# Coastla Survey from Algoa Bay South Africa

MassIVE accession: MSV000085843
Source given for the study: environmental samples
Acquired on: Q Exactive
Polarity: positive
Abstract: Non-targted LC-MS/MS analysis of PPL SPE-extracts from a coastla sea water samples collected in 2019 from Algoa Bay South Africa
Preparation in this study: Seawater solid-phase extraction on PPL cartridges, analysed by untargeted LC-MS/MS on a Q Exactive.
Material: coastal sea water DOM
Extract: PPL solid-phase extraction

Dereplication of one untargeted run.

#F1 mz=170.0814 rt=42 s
82.0658 201 C5H8N+
83.0497 315 C5H7O+
84.0449 189 C4H6NO+
86.0606 104 C4H8NO+
96.0449 33
98.0603 97 C5H8NO+
100.0760 83 C5H10NO+
110.0604 375 C6H8NO+
111.0444 573 C6H7O2+
112.0760 41 C6H10NO+
116.9666 43
124.0760 55 C7H10NO+
124.1124 27
126.0553 56 C6H8NO2+
128.0708 999 C6H10NO2+
129.0204 93
146.9934 138
147.0237 46
152.0705 207 C8H10NO2+
152.1066 77
153.0658 34
170.0806 155 C8H12NO3+ (precursor)
Result: The ion is C8H12NO3+. (p = 1.00)

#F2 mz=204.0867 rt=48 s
84.0450 115 C4H6NO+
85.0290 121 C4H5O2+
96.0448 100 C5H6NO+
97.0288 33
98.0604 84 C5H8NO+
99.0444 22
109.0287 34
126.0551 279 C6H8NO2+
127.0391 27
138.0549 999 C7H8NO2+
144.0655 269 C6H10NO3+
145.0495 90 C6H9O4+
168.0655 103 C8H10NO3+
186.0759 55 C8H12NO4+
204.0883 35 C8H14NO5+ (precursor)
Result: The ion is C8H14NO5+. Class: Organooxygen compounds. Possibly formed in the source. (p = 1.00)

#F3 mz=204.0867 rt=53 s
84.0450 712 C4H6NO+
96.0447 55 C5H6NO+
97.0288 25
98.0606 64 C5H8NO+
109.0285 25
114.0553 32
126.0551 999 C6H8NO2+
127.0389 20
138.0550 510 C7H8NO2+
144.0655 152 C6H10NO3+
168.0658 70 C8H10NO3+
186.0766 36
204.0855 71 C8H14NO5+ (precursor)
Result: The ion is C8H14NO5+. Class: Organooxygen compounds. Possibly formed in the source. (p = 1.00)

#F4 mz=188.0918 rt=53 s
82.0657 34
83.0497 115 C5H7O+
84.0450 259 C4H6NO+
85.0290 712 C4H5O2+
86.0606 64 C4H8NO+
86.0968 30
97.0291 24
98.0604 20
100.0761 24
110.0606 68 C6H8NO+
111.0444 262 C6H7O2+
114.0554 62 C5H8NO2+
126.0552 41 C6H8NO2+
128.0707 999 C6H10NO2+
129.0547 102 C6H9O3+
142.1229 20
146.0813 97 C6H12NO3+
152.0707 24
170.0814 61 C8H12NO3+
170.1180 47
170.1534 22
188.0921 96 C8H14NO4+ (precursor)
Result: The ion is C8H14NO4+. Class: Organooxygen compounds. Possibly formed in the source. (p = 1.00)

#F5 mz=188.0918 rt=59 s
82.0656 89 C5H8N+
83.0497 369 C5H7O+
84.0450 726 C4H6NO+
85.0290 806 C4H5O2+
86.0606 158 C4H8NO+
87.0446 36
96.0448 87 C5H6NO+
97.0289 50 C5H5O2+
98.0603 50 C5H8NO+
100.0761 74 C5H10NO+
110.0603 225 C6H8NO+
111.0443 758 C6H7O2+
114.0554 135 C5H8NO2+
126.0550 205 C6H8NO2+
128.0707 999 C6H10NO2+
129.0547 207 C6H9O3+
146.0812 177 C6H12NO3+
152.0702 67 C8H10NO2+
156.0660 53 C7H10NO3+
170.0811 278 C8H12NO3+
170.1175 38
188.0917 226 C8H14NO4+ (precursor)
Result: The ion is C8H14NO4+. Class: Organooxygen compounds. Possibly formed in the source. (p = 1.00)

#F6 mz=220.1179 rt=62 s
82.0657 104 C5H8N+
83.0497 535 C5H7O+
84.0449 534 C4H6NO+
85.0290 73 C4H5O2+
86.0605 72 C4H8NO+
98.0605 102 C5H8NO+
99.0445 114 C5H7O2+
100.0762 21
110.0603 190 C6H8NO+
111.0443 726 C6H7O2+
126.0551 579 C6H8NO2+
128.0707 688 C6H10NO2+
129.0547 81 C6H9O3+
132.1024 22
146.0811 30
152.0704 142 C8H10NO2+
170.0811 999 C8H12NO3+
188.0916 193 C8H14NO4+
188.1276 26
220.1144 30
Result: The ion is C9H18NO5+. Class: Organooxygen compounds. (p = 1.00)

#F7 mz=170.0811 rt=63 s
82.0657 244 C5H8N+
83.0498 925 C5H7O+
83.0861 94 C6H11+
84.0450 842 C4H6NO+
84.0814 48 C5H10N+
86.0606 212 C4H8NO+
98.0605 176 C5H8NO+
100.0763 78 C5H10NO+
110.0603 473 C6H8NO+
110.0966 106
111.0443 748 C6H7O2+
112.0761 58 C6H10NO+
124.0762 94 C7H10NO+
124.1121 178
126.0550 195 C6H8NO2+
128.0707 999 C6H10NO2+
128.9713 42
138.0918 58
146.9820 52
152.0706 231 C8H10NO2+
152.1075 61
170.0818 232 C8H12NO3+ (precursor)
Result: The ion is C8H12NO3+. Possibly formed in the source. (p = 1.00)

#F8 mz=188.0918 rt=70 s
82.0656 119 C5H8N+
83.0497 280 C5H7O+
84.0449 693 C4H6NO+
85.0289 779 C4H5O2+
86.0606 198 C4H8NO+
87.0446 51 C4H7O2+
96.0449 62 C5H6NO+
97.0289 62 C5H5O2+
98.0605 46 C5H8NO+
99.0445 34
100.0762 138 C5H10NO+
102.0555 39
110.0603 295 C6H8NO+
111.0443 485 C6H7O2+
126.0551 180 C6H8NO2+
128.0706 999 C6H10NO2+
129.0545 148 C6H9O3+
138.0550 35
146.0810 207 C6H12NO3+
170.0813 341 C8H12NO3+
170.1174 45
188.0922 199 C8H14NO4+ (precursor)
Result: The ion is C8H14NO4+. Class: Organooxygen compounds. (p = 1.00)

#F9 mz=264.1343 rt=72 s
84.0450 48 C4H6NO+
104.0707 22
111.0443 28
126.0552 60 C6H8NO2+
128.0711 27
186.1023 39
202.1224 21
204.1012 22
232.1078 999 C12H14N3O2+
240.9108 20
246.1258 78
264.1354 965 C13H18N3O3+ (precursor)
Result: The ion is C13H18N3O3+. (p = 1.00)

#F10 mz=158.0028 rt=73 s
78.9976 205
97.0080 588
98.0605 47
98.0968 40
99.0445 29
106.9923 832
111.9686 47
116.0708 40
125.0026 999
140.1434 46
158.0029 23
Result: Not annotated.

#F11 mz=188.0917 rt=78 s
82.0659 101 C5H8N+
83.0497 247 C5H7O+
84.0450 395 C4H6NO+
85.0291 42 C4H5O2+
86.0606 104 C4H8NO+
96.0447 56 C5H6NO+
97.0290 53 C5H5O2+
98.0605 50 C5H8NO+
100.0763 56 C5H10NO+
109.1018 30
110.0604 211 C6H8NO+
111.0444 608 C6H7O2+
114.0553 93 C5H8NO2+
126.0550 231 C6H8NO2+
128.0707 999 C6H10NO2+
129.0546 67 C6H9O3+
146.0814 75 C6H12NO3+
152.0704 88 C8H10NO2+
156.0657 47 C7H10NO3+
170.0813 347 C8H12NO3+
170.1538 35
188.0943 138
Result: The ion is C8H14NO4+. Class: Organooxygen compounds. (p = 1.00)

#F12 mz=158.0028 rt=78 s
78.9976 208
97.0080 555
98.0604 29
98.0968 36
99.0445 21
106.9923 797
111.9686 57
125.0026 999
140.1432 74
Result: Unassigned.

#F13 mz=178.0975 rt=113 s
94.0656 123 C6H8N+
119.0606 815 C7H7N2+
136.0869 999 C7H10N3+
137.0711 25
161.0701 121
178.0978 337 C9H12N3O+ (precursor)
Result: Ion C9H12N3O+, likely [M+H]+ of C9H11N3O; structure open. (p = 0.93)

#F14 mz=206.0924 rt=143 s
88.0394 20
94.0656 116 C6H8N+
95.0495 19
118.0655 162 C8H8N+
119.0606 868 C7H7N2+
126.0375 22
134.0544 46
136.0868 722 C7H10N3+
160.0746 22
160.1114 29
164.0706 31
178.0976 90 C9H12N3O+
188.0685 29
188.0829 29
188.1061 24
189.0655 127 C10H9N2O2+
206.0925 999 C10H12N3O2+ (precursor)
Result: The ion is C10H12N3O2+. (p = 0.99)

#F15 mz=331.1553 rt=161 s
144.0812 28 C10H10N+
145.0763 9
146.0598 48 C9H8NO+
173.0715 15 C10H9N2O+
188.0827 23 C10H10N3O+
229.1211 10
239.1445 8
259.1099 8
260.1180 156 C17H14N3+
261.1251 16
271.0854 16
272.1190 14 C18H14N3+
274.1338 16 C18H16N3+
285.1016 15
286.1335 112 C19H16N3+
299.1049 15
302.1286 99 C19H16N3O+
313.1454 15 C20H17N4+
313.1789 16
314.1286 299 C20H16N3O+
314.8793 9
331.1563 999 C20H19N4O+ (precursor)
Result: Tentative composition C20H19N4O+. (p = 0.66)

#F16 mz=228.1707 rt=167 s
81.0704 8
84.0563 28 C3H6N3+
105.9354 9
109.1014 9
110.0716 38 C5H8N3+
112.0872 29 C5H10N3+
124.0870 235 C6H10N3+
128.9510 13
135.9456 8
136.0867 8
146.9611 9
163.9401 47
168.1020 8
181.9507 12
186.9562 12
192.1498 48 C11H18N3+
210.1603 374 C11H20N3O+
228.1709 999 C11H22N3O2+ (precursor)
Result: The ion is C11H22N3O2+. (p = 0.91)

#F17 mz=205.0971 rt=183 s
93.0702 18 C7H9+
105.0700 14 C8H9+
121.0649 22 C8H9O+
128.9510 15
131.0606 18 C8H7N2+
131.0858 16 C10H11+
144.0808 282 C10H10N+
145.0760 141 C9H9N2+
145.1009 19
146.0838 202 C9H10N2+•
159.0800 12
159.0915 14 C10H11N2+
159.1167 16
160.0755 73 C10H10NO+
163.1120 17
163.9400 32
170.0598 75 C11H8NO+
177.0899 12
187.0872 93 C11H11N2O+
187.1114 12
188.0705 118 C11H10NO2+
205.0973 999 C11H13N2O2+ (precursor)
Result: Ion C11H13N2O2+, likely [M+H]+ of C11H12N2O2; structure open. (p = 0.73)

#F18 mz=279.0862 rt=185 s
80.9485 63
111.0444 525 C6H7O2+
121.0649 34 C8H9O+
139.0756 49 C8H11O2+
145.0648 31 C10H9O+
149.0598 77 C9H9O2+
151.0389 38 C8H7O3+
163.0752 109 C10H11O2+
169.0495 35 C8H9O4+
173.0596 33 C11H9O2+
177.0549 34 C10H9O3+
179.0340 30 C9H7O4+
191.0701 242 C11H11O3+
193.0494 88 C10H9O4+
195.0653 38 C10H11O4+
219.0652 713 C12H11O4+
221.0444 309 C11H9O5+
233.0801 69
247.1070 40
261.0755 220 C14H13O5+
261.1248 76
279.0873 999 C14H15O6+ (precursor)
Result: The ion is C14H15O6+. (p = 0.99)

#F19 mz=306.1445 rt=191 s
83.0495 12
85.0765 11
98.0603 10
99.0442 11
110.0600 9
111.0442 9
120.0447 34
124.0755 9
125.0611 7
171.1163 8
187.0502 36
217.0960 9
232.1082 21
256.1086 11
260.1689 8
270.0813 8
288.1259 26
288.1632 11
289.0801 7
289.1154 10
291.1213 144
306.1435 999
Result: Not annotated.

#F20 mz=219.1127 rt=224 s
115.0547 34
119.0857 36
130.0656 28
131.0855 38
132.0809 106 C9H10N+
144.0808 263 C10H10N+
145.1008 54
158.0600 71 C10H8NO+
159.0806 28
159.0918 70 C10H11N2+
159.1170 60
160.0757 146 C10H10NO+
170.0594 53 C11H8NO+
173.0963 46
173.1324 46
175.1234 32
176.0708 33
188.0706 999 C11H10NO2+
201.0661 38
201.1061 56
201.1273 28
219.1145 437 C12H15N2O2+ (precursor)
Result: Ion C12H15N2O2+, likely [M+H]+ of C12H14N2O2; structure open. (p = 0.92)
